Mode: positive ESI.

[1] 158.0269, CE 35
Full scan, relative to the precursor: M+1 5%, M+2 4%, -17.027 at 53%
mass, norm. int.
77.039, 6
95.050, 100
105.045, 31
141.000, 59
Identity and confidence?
[M+H]+ of Benzenesulfonamide (C6H7NO2S); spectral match. N=S(=O)(O)c1ccccc1. Observed at 23.9 min.
Peaks: m/z 77.039 C6H5+ phenyl; m/z 95.050 C6H7O+ (HNOS lost); m/z 141.000 C6H5O2S+ (NH3 lost)

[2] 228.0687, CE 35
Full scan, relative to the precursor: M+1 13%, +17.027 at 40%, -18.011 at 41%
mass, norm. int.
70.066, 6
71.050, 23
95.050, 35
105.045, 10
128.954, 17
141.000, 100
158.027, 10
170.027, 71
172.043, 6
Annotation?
Ion C10H14NO3S+, likely [M+H]+ of C10H13NO3S; structure open. Class: Benzene and substituted derivatives. Observed at 23.9 min.
Peaks: m/z 70.066 C4H8N+; m/z 71.050 C4H7O+; m/z 95.050 C6H7O+; m/z 141.000 C6H5O2S+ (C4H9NO lost); m/z 158.027 C6H8NO2S+ (C4H6O lost); m/z 170.027 C7H8NO2S+ (C3H6O lost); m/z 172.043 C7H10NO2S+ (C3H4O lost)
Structure candidates for C10H13NO3S [M+H]+, most likely first: N-(3-oxobutyl)benzenesulfonamide, CC(=O)CCNS(=O)(=O)c1ccccc1, p=0.17; none of these, p=0.83

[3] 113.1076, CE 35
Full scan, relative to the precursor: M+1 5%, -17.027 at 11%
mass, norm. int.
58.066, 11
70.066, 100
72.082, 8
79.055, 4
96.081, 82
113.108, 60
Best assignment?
Ion C6H13N2+, likely [M+H]+ of C6H12N2; structure open. Observed at 24.0 min.
Peaks: m/z 58.066 C3H8N+ (C3H5N lost); m/z 70.066 C4H8N+ (C2H5N lost); m/z 72.082 C4H10N+ (C2H3N lost); m/z 96.081 C6H10N+ (NH3 lost); m/z 113.108 C6H13N2+ (precursor)

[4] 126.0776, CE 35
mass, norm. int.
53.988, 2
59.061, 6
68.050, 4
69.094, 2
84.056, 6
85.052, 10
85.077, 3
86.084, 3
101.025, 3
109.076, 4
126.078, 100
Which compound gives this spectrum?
Composition C4H8N5+; not identified further. Class: Triazines. Observed at 24.0 min.
Peaks: m/z 59.061 C2H7N2+ (C2HN3 lost); m/z 84.056 C3H6N3+ (CH2N2 lost); m/z 126.078 C4H8N5+ (precursor)

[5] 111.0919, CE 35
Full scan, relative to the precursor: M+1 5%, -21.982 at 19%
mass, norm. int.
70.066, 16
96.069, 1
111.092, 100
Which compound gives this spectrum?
Composition C6H11N2+; not identified further. Observed at 24.1 min.
Peaks: m/z 70.066 C4H8N+ (C2H3N lost); m/z 111.092 C6H11N2+ (precursor)

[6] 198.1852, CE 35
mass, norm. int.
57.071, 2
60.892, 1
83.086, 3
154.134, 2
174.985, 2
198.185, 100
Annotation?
Composition C12H24NO+; not identified further. Observed at 24.1 min.
Peaks: m/z 57.071 C4H9+; m/z 83.086 C6H11+; m/z 198.185 C12H24NO+ (precursor)

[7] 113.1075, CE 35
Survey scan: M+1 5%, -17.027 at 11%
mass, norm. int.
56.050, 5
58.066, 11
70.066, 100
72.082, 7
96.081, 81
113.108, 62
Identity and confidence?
Ion C6H13N2+, likely [M+H]+ of C6H12N2; structure open. Observed at 24.1 min.
Peaks: m/z 56.050 C3H6N+ (C3H7N lost); m/z 58.066 C3H8N+ (C3H5N lost); m/z 70.066 C4H8N+ (C2H5N lost); m/z 72.082 C4H10N+ (C2H3N lost); m/z 96.081 C6H10N+ (NH3 lost); m/z 113.108 C6H13N2+ (precursor)

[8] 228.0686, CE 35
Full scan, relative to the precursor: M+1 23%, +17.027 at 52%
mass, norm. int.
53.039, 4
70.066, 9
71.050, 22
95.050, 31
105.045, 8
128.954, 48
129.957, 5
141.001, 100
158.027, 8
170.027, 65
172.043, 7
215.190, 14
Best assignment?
Ion C10H14NO3S+, likely [M+H]+ of C10H13NO3S; structure open. Class: Benzene and substituted derivatives. Observed at 24.2 min.
Peaks: m/z 53.039 C4H5+; m/z 70.066 C4H8N+; m/z 71.050 C4H7O+; m/z 95.050 C6H7O+; m/z 141.001 C6H5O2S+ (C4H9NO lost); m/z 158.027 C6H8NO2S+ (C4H6O lost); m/z 170.027 C7H8NO2S+ (C3H6O lost); m/z 172.043 C7H10NO2S+ (C3H4O lost)
Structure candidates for C10H13NO3S [M+H]+, most likely first: N-(3-oxobutyl)benzenesulfonamide, CC(=O)CCNS(=O)(=O)c1ccccc1, p=0.17; none of these, p=0.83

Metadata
MS platform: Q Exactive
Method: HILIC positive mode DDA
Time: 24 hours
Material: marine particulate matter on filter
Setting: Puget Sound seawater, 8 m depth, summer
Dose: 90 nM
Latitude and longitude as deposited: 48.15 N, 123.01 W
Treatment: 13C7,15N-labelled homarine
Project: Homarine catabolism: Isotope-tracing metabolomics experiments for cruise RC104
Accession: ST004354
